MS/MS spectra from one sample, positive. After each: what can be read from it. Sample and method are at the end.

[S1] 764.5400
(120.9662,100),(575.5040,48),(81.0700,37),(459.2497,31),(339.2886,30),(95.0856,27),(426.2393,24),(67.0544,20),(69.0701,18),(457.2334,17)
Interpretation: Lipid: PG 34:2 (C40H75O10P, [M+NH4]+). RT = 7.1 min.
Fragment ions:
67.0544 = C5H7+
69.0701 = C5H9+
81.0700 = C6H9+
95.0856 = C7H11+
339.2886 = C21H39O3+
575.5040 = C37H67O4+

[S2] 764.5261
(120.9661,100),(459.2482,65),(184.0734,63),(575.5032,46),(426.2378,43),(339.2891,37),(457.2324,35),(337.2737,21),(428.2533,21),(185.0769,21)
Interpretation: Precursor ion composition C43H75NO8P+; no structure assigned. RT = 12.1 min.
Fragment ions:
184.0734 = C5H15NO4P+
337.2737 = C21H37O3+
339.2891 = C21H39O3+
575.5032 = C37H67O4+

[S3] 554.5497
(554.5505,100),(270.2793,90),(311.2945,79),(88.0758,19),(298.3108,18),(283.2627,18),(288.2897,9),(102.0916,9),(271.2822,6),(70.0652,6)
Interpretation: The ion is C35H72NO3+. RT = 8.8 min.
Fragment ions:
270.2793 = C17H36NO+
283.2627 = C18H35O2+
288.2897 = C17H38NO2+
298.3108 = C19H40NO+
311.2945 = C20H39O2+
554.5505 = C35H72NO3+ precursor

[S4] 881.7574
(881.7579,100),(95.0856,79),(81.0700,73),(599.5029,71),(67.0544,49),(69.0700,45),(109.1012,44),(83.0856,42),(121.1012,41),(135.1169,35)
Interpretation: Formula only (level 4): C57H100O6, [M+H]+. RT = 12.0 min.
Fragment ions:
67.0544 = C5H7+
69.0700 = C5H9+
81.0700 = C6H9+
83.0856 = C6H11+
95.0856 = C7H11+
109.1012 = C8H13+
121.1012 = C9H13+
135.1169 = C10H15+
599.5029 = C39H67O4+
881.7579 = C57H101O6+ precursor

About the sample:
Species: Alternaria
Acquired on: Q Exactive
Extract: ethyl acetate
Time: 3 weeks
Method: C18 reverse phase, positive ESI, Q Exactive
Material: fungal culture extract
Data set: Chemical and Genetic Fungal Diversity
Tags: LCMS, ALTERNARIA
Accession: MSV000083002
